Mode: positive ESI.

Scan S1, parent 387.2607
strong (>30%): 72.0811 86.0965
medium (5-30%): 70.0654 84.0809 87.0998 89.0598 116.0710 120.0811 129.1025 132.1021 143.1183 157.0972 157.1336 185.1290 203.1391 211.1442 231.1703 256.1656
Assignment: Ion C18H35N4O5+, likely [M+H]+ of C18H34N4O5; structure open. Likely class: Polypeptides. It comes off at 148 s.
Peak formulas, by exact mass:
- 70.0654 = C4H8N+
- 72.0811 = C4H10N+
- 84.0809 = C5H10N+
- 86.0965 = C5H12N+
- 116.0710 = C5H10NO2+
- 120.0811 = C8H10N+
- 129.1025 = C6H13N2O+
- 132.1021 = C6H14NO2+
- 143.1183 = C7H15N2O+
- 157.0972 = C7H13N2O2+
- 157.1336 = C8H17N2O+
- 185.1290 = C9H17N2O2+
- 203.1391 = C9H19N2O3+
- 211.1442 = C11H19N2O2+
- 231.1703 = C11H23N2O3+
- 256.1656 = C12H22N3O3+
Structure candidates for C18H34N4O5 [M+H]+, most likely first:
- CCC(C)C(NC(=O)C(NC(=O)C(NC(=O)CN)C(C)C)C(C)C)C(=O)O (in silico) (0.08)
- CC(C)CC(NC(=O)C(NC(=O)C(NC(=O)CN)C(C)C)C(C)C)C(=O)O (in silico) (0.03)
- other (0.89)

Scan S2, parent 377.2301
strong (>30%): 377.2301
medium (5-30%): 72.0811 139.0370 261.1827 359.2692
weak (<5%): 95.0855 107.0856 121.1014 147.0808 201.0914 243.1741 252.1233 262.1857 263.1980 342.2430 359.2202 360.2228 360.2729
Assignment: Ion C20H34NaO5+, likely [M+Na]+ of C20H34O5; structure open. Likely class: Fatty Acyls. It comes off at 221 s.
Peak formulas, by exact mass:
- 95.0855 = C7H11+
- 107.0856 = C8H11+
- 121.1014 = C9H13+
- 139.0370 = C5H8NaO3+
- 147.0808 = C10H11O+
- 201.0914 = C13H13O2+
- 243.1741 = C17H23O+
- 261.1827 = C15H26NaO2+
- 263.1980 = C15H28NaO2+
- 359.2202 = C20H32NaO4+ loss of H2O
- 377.2301 = C20H34NaO5+ precursor

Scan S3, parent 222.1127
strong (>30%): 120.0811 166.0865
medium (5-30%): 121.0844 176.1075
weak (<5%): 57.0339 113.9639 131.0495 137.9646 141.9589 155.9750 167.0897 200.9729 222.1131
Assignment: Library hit: CCC(=O)NC(Cc1ccccc1)C(=O)O; C12H15NO3; [M+H]+. Stereochemistry is not determined. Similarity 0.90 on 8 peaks. It comes off at 180 s.
Peak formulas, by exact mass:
- 57.0339 = C3H5O+
- 120.0811 = C8H10N+ phenylalanine immonium
- 131.0495 = C9H7O+ loss of C3H9NO2
- 166.0865 = C9H12NO2+ loss of C3H4O
- 176.1075 = C11H14NO+ loss of CH2O2
- 222.1131 = C12H16NO3+ precursor

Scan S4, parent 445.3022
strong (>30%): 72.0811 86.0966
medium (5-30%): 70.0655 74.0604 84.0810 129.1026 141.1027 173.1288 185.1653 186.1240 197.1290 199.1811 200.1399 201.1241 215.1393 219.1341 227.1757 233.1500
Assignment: Ion C21H41N4O6+, likely [M+H]+ of C21H40N4O6; structure open. It comes off at 143 s.
Peak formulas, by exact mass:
- 70.0655 = C4H8N+
- 72.0811 = C4H10N+
- 74.0604 = C3H8NO+
- 84.0810 = C5H10N+
- 86.0966 = C5H12N+
- 129.1026 = C6H13N2O+
- 141.1027 = C7H13N2O+
- 173.1288 = C8H17N2O2+
- 185.1653 = C10H21N2O+
- 186.1240 = C8H16N3O2+
- 197.1290 = C10H17N2O2+
- 199.1811 = C11H23N2O+
- 200.1399 = C9H18N3O2+
- 201.1241 = C9H17N2O3+
- 215.1393 = C10H19N2O3+
- 219.1341 = C9H19N2O4+
- 227.1757 = C12H23N2O2+
- 233.1500 = C10H21N2O4+

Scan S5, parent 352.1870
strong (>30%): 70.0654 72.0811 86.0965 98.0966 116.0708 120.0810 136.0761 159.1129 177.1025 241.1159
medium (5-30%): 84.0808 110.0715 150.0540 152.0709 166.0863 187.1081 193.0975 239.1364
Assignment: Ion C17H26N3O5+, likely [M+H]+ of C17H25N3O5; structure open. It comes off at 148 s.
Peak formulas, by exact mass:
- 70.0654 = C4H8N+
- 72.0811 = C4H10N+
- 84.0808 = C5H10N+
- 86.0965 = C5H12N+
- 98.0966 = C6H12N+
- 110.0715 = C5H8N3+
- 116.0708 = C5H10NO2+
- 120.0810 = C8H10N+
- 136.0761 = C8H10NO+
- 152.0709 = C8H10NO2+
- 159.1129 = C7H15N2O2+
- 166.0863 = C9H12NO2+
- 177.1025 = C10H13N2O+
- 187.1081 = C8H15N2O3+
- 193.0975 = C10H13N2O2+

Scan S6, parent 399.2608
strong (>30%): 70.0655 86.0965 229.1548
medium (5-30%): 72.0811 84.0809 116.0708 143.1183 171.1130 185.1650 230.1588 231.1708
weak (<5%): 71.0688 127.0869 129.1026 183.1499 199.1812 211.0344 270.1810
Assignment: Ion C19H35N4O5+, likely [M+H]+ of C19H34N4O5; structure open. It comes off at 163 s.
Peak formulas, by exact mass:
- 70.0655 = C4H8N+
- 72.0811 = C4H10N+
- 84.0809 = C5H10N+
- 86.0965 = C5H12N+
- 116.0708 = C5H10NO2+
- 129.1026 = C6H13N2O+
- 143.1183 = C7H15N2O+
- 171.1130 = C8H15N2O2+
- 185.1650 = C10H21N2O+
- 199.1812 = C11H23N2O+
- 211.0344 = C8H7N2O5+
- 229.1548 = C11H21N2O3+
- 231.1708 = C11H23N2O3+
- 270.1810 = C13H24N3O3+
Structure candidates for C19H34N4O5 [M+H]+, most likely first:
- CCC(C)C(NC(=O)CN)C(=O)NC(C(=O)N1CCCC1C(=O)O)C(C)CC (in silico) (0.07)
- CCC(C)C(NC(=O)CN)C(=O)NC(CC(C)C)C(=O)N1CCCC1C(=O)O (in silico) (0.06)
- other (0.87)

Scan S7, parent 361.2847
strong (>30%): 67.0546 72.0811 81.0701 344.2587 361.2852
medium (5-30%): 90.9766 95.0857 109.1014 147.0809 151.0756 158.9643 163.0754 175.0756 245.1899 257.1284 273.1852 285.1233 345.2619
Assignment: Composition C22H37N2O2+; not identified further. It comes off at 235 s.
Peak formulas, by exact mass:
- 67.0546 = C5H7+
- 72.0811 = C4H10N+
- 81.0701 = C6H9+
- 95.0857 = C7H11+
- 109.1014 = C8H13+
- 147.0809 = C10H11O+
- 151.0756 = C9H11O2+
- 163.0754 = C10H11O2+
- 175.0756 = C11H11O2+
- 245.1899 = C17H25O+
- 273.1852 = C18H25O2+ loss of C4H12N2
- 344.2587 = C22H34NO2+ loss of NH3
- 361.2852 = C22H37N2O2+ precursor

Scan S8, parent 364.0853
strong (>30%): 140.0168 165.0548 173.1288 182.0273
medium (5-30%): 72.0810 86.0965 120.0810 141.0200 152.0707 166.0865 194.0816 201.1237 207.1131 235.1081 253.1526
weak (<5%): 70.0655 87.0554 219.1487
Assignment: Ion C17H18NO6S+, likely [M+H]+ of C17H17NO6S; structure open. It comes off at 164 s.
Peak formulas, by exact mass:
- 70.0655 = C4H8N+
- 72.0810 = C4H10N+
- 86.0965 = C5H12N+
- 120.0810 = C8H10N+
- 140.0168 = C6H6NOS+
- 152.0707 = C8H10NO2+
- 165.0548 = C9H9O3+
- 166.0865 = C9H12NO2+
- 182.0273 = C8H8NO2S+
- 194.0816 = C10H12NO3+

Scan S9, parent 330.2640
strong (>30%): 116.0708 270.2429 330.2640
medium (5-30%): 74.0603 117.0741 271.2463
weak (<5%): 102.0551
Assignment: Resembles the [M+H]+ spectrum of a known compound (CCCCCCCCCCCCNC(CC(=O)O)C(=O)O, m/z 302.2326); the precursor differs by +C2H4. Likely C18H35NO4, observed as [M+H]+. The scaffold is a hypothesis. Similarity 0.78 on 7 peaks. It comes off at 257 s.
Peak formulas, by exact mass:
- 102.0551 = C4H8NO2+
- 116.0708 = C5H10NO2+
- 270.2429 = C16H32NO2+ loss of C2H4O2
- 330.2640 = C18H36NO4+ precursor

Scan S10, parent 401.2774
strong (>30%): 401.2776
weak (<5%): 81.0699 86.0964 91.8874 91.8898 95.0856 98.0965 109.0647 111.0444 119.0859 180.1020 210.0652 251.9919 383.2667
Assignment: Composition C22H38N2NaO3+; not identified further. Another ion of the same compound would help confirm this. It comes off at 232 s.
Peak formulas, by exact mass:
- 81.0699 = C6H9+
- 86.0964 = C5H12N+
- 95.0856 = C7H11+
- 98.0965 = C6H12N+
- 109.0647 = C7H9O+
- 111.0444 = C6H7O2+
- 119.0859 = C9H11+
- 180.1020 = C10H14NO2+
- 383.2667 = C22H36N2NaO2+ loss of H2O
- 401.2776 = C22H38N2NaO3+ precursor

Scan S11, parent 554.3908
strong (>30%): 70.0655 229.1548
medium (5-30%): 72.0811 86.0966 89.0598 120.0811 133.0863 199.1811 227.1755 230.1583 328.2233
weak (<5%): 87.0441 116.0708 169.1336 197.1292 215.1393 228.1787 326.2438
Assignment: Ion C28H52N5O6+, likely [M+H]+ of C28H51N5O6; structure open. Likely class: Polypeptides. It comes off at 188 s.
Peak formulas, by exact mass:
- 70.0655 = C4H8N+
- 72.0811 = C4H10N+
- 86.0966 = C5H12N+
- 87.0441 = C4H7O2+
- 120.0811 = C8H10N+
- 199.1811 = C11H23N2O+
- 227.1755 = C12H23N2O2+
- 229.1548 = C11H21N2O3+
- 328.2233 = C16H30N3O4+

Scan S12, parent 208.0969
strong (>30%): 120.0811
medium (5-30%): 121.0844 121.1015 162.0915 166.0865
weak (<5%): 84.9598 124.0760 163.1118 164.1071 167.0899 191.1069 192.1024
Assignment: Level 2: N-acetylphenylalanine | C11H13NO3 | [M+H]+ | CC(=O)NC(Cc1ccccc1)C(=O)O A positional isomer or stereoisomer could give the same spectrum. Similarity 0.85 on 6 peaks. It comes off at 158 s.
Peak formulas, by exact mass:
- 120.0811 = C8H10N+ phenylalanine immonium
- 162.0915 = C10H12NO+ loss of CH2O2
- 166.0865 = C9H12NO2+ loss of C2H2O

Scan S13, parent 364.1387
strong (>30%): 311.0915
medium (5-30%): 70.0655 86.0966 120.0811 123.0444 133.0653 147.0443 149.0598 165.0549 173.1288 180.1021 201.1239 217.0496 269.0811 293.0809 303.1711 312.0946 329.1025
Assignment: Ion C18H22NO7+, likely [M+NH4]+ of C18H18O7; structure open. It comes off at 171 s.
Peak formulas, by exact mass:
- 123.0444 = C7H7O2+
- 133.0653 = C9H9O+
- 147.0443 = C9H7O2+
- 149.0598 = C9H9O2+
- 165.0549 = C9H9O3+
- 180.1021 = C10H14NO2+
- 217.0496 = C12H9O4+
- 269.0811 = C16H13O4+ loss of C2H9NO3
- 293.0809 = C18H13O4+ loss of H9NO3
- 311.0915 = C18H15O5+ loss of 2 H2O + NH3
- 329.1025 = C18H17O6+ loss of H2O + NH3

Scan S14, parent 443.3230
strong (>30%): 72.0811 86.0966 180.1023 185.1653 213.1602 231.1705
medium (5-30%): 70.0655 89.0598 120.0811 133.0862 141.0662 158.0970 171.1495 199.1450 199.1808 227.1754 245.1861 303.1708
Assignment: Ion C22H43N4O5+, likely [M+H]+ of C22H42N4O5; structure open. Likely class: Polypeptides. It comes off at 175 s.
Peak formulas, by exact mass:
- 70.0655 = C4H8N+
- 72.0811 = C4H10N+
- 86.0966 = C5H12N+
- 120.0811 = C8H10N+
- 141.0662 = C6H9N2O2+
- 158.0970 = C11H12N+
- 171.1495 = C9H19N2O+
- 180.1023 = C10H14NO2+
- 185.1653 = C10H21N2O+
- 199.1450 = C10H19N2O2+
- 199.1808 = C11H23N2O+
- 213.1602 = C11H21N2O2+
- 227.1754 = C12H23N2O2+
- 231.1705 = C11H23N2O3+
- 245.1861 = C12H25N2O3+

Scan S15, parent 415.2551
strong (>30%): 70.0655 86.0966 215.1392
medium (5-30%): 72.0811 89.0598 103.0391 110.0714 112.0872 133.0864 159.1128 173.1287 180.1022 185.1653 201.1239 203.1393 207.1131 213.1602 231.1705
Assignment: Ion C19H35N4O6+, likely [M+H]+ of C19H34N4O6; structure open. It comes off at 149 s.
Peak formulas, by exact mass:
- 70.0655 = C4H8N+
- 72.0811 = C4H10N+
- 86.0966 = C5H12N+
- 89.0598 = C4H9O2+
- 103.0391 = C4H7O3+
- 110.0714 = C5H8N3+
- 112.0872 = C5H10N3+
- 133.0864 = C6H13O3+
- 159.1128 = C7H15N2O2+
- 173.1287 = C8H17N2O2+
- 180.1022 = C10H14NO2+
- 185.1653 = C10H21N2O+
- 201.1239 = C9H17N2O3+
- 203.1393 = C9H19N2O3+
- 207.1131 = C11H15N2O2+
- 213.1602 = C11H21N2O2+
- 215.1392 = C10H19N2O3+
- 231.1705 = C11H23N2O3+

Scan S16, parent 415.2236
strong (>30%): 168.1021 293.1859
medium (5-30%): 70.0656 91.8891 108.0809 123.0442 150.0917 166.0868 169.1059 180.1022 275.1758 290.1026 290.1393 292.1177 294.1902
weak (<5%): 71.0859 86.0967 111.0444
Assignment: Composition C23H31N2O5+; not identified further. It comes off at 220 s.
Peak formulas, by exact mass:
- 70.0656 = C4H8N+
- 71.0859 = C5H11+
- 86.0967 = C5H12N+
- 108.0809 = C7H10N+
- 111.0444 = C6H7O2+
- 123.0442 = C7H7O2+
- 150.0917 = C9H12NO+
- 166.0868 = C9H12NO2+
- 168.1021 = C9H14NO2+
- 180.1022 = C10H14NO2+
- 275.1758 = C16H23N2O2+
- 290.1026 = C15H16NO5+
- 290.1393 = C16H20NO4+
- 292.1177 = C15H18NO5+
- 293.1859 = C16H25N2O3+

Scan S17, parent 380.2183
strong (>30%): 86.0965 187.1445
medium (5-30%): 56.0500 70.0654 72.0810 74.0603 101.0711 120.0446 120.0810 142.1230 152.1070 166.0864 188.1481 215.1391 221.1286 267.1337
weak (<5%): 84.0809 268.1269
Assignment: Ion C19H30N3O5+, likely [M+H]+ of C19H29N3O5; structure open. Likely class: Polypeptides. It comes off at 161 s.
Peak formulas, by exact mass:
- 56.0500 = C3H6N+
- 70.0654 = C4H8N+
- 72.0810 = C4H10N+
- 74.0603 = C3H8NO+
- 84.0809 = C5H10N+
- 86.0965 = C5H12N+
- 101.0711 = C4H9N2O+
- 120.0446 = C7H6NO+
- 120.0810 = C8H10N+
- 142.1230 = C8H16NO+
- 152.1070 = C9H14NO+
- 166.0864 = C9H12NO2+
- 187.1445 = C9H19N2O2+
- 215.1391 = C10H19N2O3+
- 221.1286 = C12H17N2O2+
- 267.1337 = C13H19N2O4+
Structure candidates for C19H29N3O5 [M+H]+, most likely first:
- Thr-Ile-Phe, CCC(C)C(NC(=O)C(N)C(C)O)C(=O)NC(Cc1ccccc1)C(=O)O (0.44)
- Thr-Leu-Phe, CC(C)CC(NC(=O)C(N)C(C)O)C(=O)NC(Cc1ccccc1)C(=O)O (0.07)
- other (0.49)

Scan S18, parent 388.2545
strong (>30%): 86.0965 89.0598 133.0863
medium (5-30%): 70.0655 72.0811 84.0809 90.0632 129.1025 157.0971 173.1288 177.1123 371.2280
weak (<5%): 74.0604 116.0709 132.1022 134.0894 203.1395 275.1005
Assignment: Composition C16H38NO9+; not identified further. It comes off at 144 s.
Peak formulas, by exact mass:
- 89.0598 = C4H9O2+
- 133.0863 = C6H13O3+
- 177.1123 = C8H17O4+
- 371.2280 = C16H35O9+ loss of NH3

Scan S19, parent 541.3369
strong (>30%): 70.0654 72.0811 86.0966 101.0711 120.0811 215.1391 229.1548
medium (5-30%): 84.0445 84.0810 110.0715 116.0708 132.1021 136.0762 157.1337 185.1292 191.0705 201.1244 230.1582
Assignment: Ion C25H45N6O7+, likely [M+H]+ of C25H44N6O7; structure open. It comes off at 154 s.
Peak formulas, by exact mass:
- 70.0654 = C4H8N+
- 72.0811 = C4H10N+
- 84.0445 = C4H6NO+
- 84.0810 = C5H10N+
- 86.0966 = C5H12N+
- 101.0711 = C4H9N2O+
- 110.0715 = C5H8N3+
- 116.0708 = C5H10NO2+
- 120.0811 = C8H10N+
- 132.1021 = C6H14NO2+
- 136.0762 = C8H10NO+
- 157.1337 = C8H17N2O+
- 185.1292 = C9H17N2O2+
- 191.0705 = C11H11O3+
- 201.1244 = C9H17N2O3+
- 215.1391 = C10H19N2O3+
- 229.1548 = C11H21N2O3+

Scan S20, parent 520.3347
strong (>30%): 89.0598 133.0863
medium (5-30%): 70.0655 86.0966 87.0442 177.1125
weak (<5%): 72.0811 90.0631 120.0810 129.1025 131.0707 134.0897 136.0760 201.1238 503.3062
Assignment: Composition C22H50NO12+; not identified further. It comes off at 160 s.
Peak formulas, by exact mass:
- 87.0442 = C4H7O2+
- 89.0598 = C4H9O2+
- 133.0863 = C6H13O3+
- 177.1125 = C8H17O4+

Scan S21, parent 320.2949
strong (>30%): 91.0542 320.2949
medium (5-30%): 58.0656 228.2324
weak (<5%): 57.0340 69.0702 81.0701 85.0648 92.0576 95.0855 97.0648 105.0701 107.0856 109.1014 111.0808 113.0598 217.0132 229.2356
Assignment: Ion C21H38NO+, likely [M]+ of C21H38NO; structure open. Likely class: Benzene and substituted derivatives. It comes off at 227 s.
Peak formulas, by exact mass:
- 57.0340 = C3H5O+
- 58.0656 = C3H8N+
- 69.0702 = C5H9+
- 81.0701 = C6H9+
- 85.0648 = C5H9O+
- 91.0542 = C7H7+
- 95.0855 = C7H11+
- 97.0648 = C6H9O+
- 105.0701 = C8H9+
- 107.0856 = C8H11+
- 109.1014 = C8H13+
- 111.0808 = C7H11O+
- 228.2324 = C14H30NO+ loss of C7H8
- 320.2949 = C21H38NO+ precursor
Structure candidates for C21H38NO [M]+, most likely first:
- benzyl-(12-hydroxydodecyl)-dimethylazanium, C[N+](C)(CCCCCCCCCCCCO)Cc1ccccc1 (0.45)
- other (0.55)

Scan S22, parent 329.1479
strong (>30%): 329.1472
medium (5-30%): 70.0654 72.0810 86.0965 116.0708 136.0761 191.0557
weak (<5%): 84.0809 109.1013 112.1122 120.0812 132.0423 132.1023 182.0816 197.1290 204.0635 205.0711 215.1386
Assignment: Composition C16H22N2NaO4+; not identified further. Another ion of the same compound would help confirm this. It comes off at 169 s.
Peak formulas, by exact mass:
- 70.0654 = C4H8N+
- 72.0810 = C4H10N+
- 84.0809 = C5H10N+
- 86.0965 = C5H12N+
- 109.1013 = C8H13+
- 112.1122 = C7H14N+
- 116.0708 = C5H10NO2+
- 120.0812 = C8H10N+
- 132.0423 = C6H7NNaO+
- 132.1023 = C6H14NO2+
- 136.0761 = C8H10NO+
- 182.0816 = C9H12NO3+
- 191.0557 = C8H10NNaO3+•
- 197.1290 = C10H17N2O2+
- 204.0635 = C9H11NNaO3+
- 205.0711 = C9H12NNaO3+•
- 215.1386 = C10H19N2O3+
- 329.1472 = C16H22N2NaO4+ precursor

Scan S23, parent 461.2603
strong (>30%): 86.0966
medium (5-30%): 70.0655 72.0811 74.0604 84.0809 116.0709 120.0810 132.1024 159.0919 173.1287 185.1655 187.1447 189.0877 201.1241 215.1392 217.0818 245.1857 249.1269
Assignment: Ion C20H37N4O8+, likely [M+H]+ of C20H36N4O8; structure open. Likely class: Polypeptides. It comes off at 157 s.
Peak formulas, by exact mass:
- 70.0655 = C4H8N+
- 72.0811 = C4H10N+
- 74.0604 = C3H8NO+
- 84.0809 = C5H10N+
- 86.0966 = C5H12N+
- 116.0709 = C5H10NO2+
- 120.0810 = C8H10N+
- 132.1024 = C6H14NO2+
- 159.0919 = C10H11N2+
- 173.1287 = C8H17N2O2+
- 185.1655 = C10H21N2O+
- 187.1447 = C9H19N2O2+
- 189.0877 = C7H13N2O4+
- 201.1241 = C9H17N2O3+
- 215.1392 = C10H19N2O3+
- 217.0818 = C8H13N2O5+
- 245.1857 = C12H25N2O3+

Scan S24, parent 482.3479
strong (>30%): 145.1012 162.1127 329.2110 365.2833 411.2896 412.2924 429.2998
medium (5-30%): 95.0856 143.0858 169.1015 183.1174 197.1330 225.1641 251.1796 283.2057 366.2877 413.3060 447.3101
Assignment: Composition C27H48NO6+; not identified further. Likely class: Steroids and steroid derivatives. It comes off at 253 s.
Peak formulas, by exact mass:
- 95.0856 = C7H11+
- 143.0858 = C11H11+
- 145.1012 = C11H13+
- 162.1127 = C7H16NO3+
- 169.1015 = C13H13+
- 183.1174 = C14H15+
- 197.1330 = C15H17+
- 225.1641 = C17H21+
- 251.1796 = C19H23+
- 365.2833 = C26H37O+
- 411.2896 = C27H39O3+ loss of H9NO3
- 429.2998 = C27H41O4+ loss of 2 H2O + NH3
- 447.3101 = C27H43O5+ loss of H2O + NH3

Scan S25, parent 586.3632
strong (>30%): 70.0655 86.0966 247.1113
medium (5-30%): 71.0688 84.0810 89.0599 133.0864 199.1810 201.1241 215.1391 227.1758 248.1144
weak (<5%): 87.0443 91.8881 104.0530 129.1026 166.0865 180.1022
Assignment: Composition C28H52N5O6S+; not identified further. Likely class: Polypeptides. It comes off at 191 s.
Peak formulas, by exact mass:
- 70.0655 = C4H8N+
- 84.0810 = C5H10N+
- 86.0966 = C5H12N+
- 104.0530 = C4H10NS+
- 129.1026 = C6H13N2O+
- 166.0865 = C9H12NO2+
- 180.1022 = C10H14NO2+
- 199.1810 = C11H23N2O+
- 201.1241 = C9H17N2O3+
- 215.1391 = C10H19N2O3+
- 227.1758 = C12H23N2O2+

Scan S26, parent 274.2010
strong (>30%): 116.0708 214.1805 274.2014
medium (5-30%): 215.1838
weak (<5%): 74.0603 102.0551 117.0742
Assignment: Ion C14H28NO4+, likely [M+H]+ of C14H27NO4; structure open. Likely class: Carboxylic acids and derivatives. It comes off at 196 s.
Peak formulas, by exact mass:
- 116.0708 = C5H10NO2+
- 214.1805 = C12H24NO2+ loss of C2H4O2
- 274.2014 = C14H28NO4+ precursor
Structure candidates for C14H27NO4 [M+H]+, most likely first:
- 3-[2-carboxyethyl(octyl)amino]propanoic acid, CCCCCCCCN(CCC(=O)O)CCC(=O)O (0.36)
- 3-[2-carboxyethyl(2-ethylhexyl)amino]propanoic acid, CCCCC(CC)CN(CCC(=O)O)CCC(=O)O (0.18)
- other (0.46)

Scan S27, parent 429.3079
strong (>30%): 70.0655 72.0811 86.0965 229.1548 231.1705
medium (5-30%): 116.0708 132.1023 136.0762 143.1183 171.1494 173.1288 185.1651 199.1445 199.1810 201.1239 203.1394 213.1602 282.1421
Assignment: Ion C21H41N4O5+, likely [M+H]+ of C21H40N4O5; structure open. It comes off at 164 s.
Peak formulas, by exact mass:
- 70.0655 = C4H8N+
- 72.0811 = C4H10N+
- 86.0965 = C5H12N+
- 116.0708 = C5H10NO2+
- 132.1023 = C6H14NO2+
- 136.0762 = C8H10NO+
- 143.1183 = C7H15N2O+
- 171.1494 = C9H19N2O+
- 173.1288 = C8H17N2O2+
- 185.1651 = C10H21N2O+
- 199.1445 = C10H19N2O2+
- 199.1810 = C11H23N2O+
- 201.1239 = C9H17N2O3+
- 203.1394 = C9H19N2O3+
- 213.1602 = C11H21N2O2+
- 229.1548 = C11H21N2O3+
- 231.1705 = C11H23N2O3+

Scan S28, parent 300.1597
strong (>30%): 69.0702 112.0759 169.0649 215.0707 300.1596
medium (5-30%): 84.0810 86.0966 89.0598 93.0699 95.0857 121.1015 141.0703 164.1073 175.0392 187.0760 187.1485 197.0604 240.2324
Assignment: Ion C18H22NO3+, likely [M+H]+ of C18H21NO3; structure open. It comes off at 254 s.
Peak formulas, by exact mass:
- 69.0702 = C5H9+
- 84.0810 = C5H10N+
- 86.0966 = C5H12N+
- 93.0699 = C7H9+
- 95.0857 = C7H11+
- 112.0759 = C6H10NO+
- 121.1015 = C9H13+
- 141.0703 = C11H9+
- 164.1073 = C10H14NO+
- 169.0649 = C12H9O+
- 175.0392 = C10H7O3+
- 187.0760 = C12H11O2+
- 187.1485 = C14H19+
- 197.0604 = C13H9O2+
- 215.0707 = C13H11O3+ loss of C5H11N
- 300.1596 = C18H22NO3+ precursor
Structure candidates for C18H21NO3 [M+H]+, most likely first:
- O=C(C=CC=CC=Cc1ccc(O)c(O)c1)N1CCCCC1 (0.45)
- O=C(CC=CC=Cc1ccc2c(c1)OCO2)N1CCCCC1 (0.09)
- other (0.46)

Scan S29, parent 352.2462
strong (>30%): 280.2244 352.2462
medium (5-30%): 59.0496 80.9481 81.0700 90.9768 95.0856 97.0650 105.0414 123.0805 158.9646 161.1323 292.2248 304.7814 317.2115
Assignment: Composition C18H35NNaO4+; not identified further. Likely class: Carboxylic acids and derivatives. Another ion of the same compound would help confirm this. It comes off at 260 s.
Peak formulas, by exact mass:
- 59.0496 = C3H7O+
- 81.0700 = C6H9+
- 95.0856 = C7H11+
- 97.0650 = C6H9O+
- 123.0805 = C8H11O+
- 161.1323 = C12H17+
- 280.2244 = C15H31NNaO2+ loss of C3H4O2
- 292.2248 = C16H31NNaO2+ loss of C2H4O2
- 352.2462 = C18H35NNaO4+ precursor
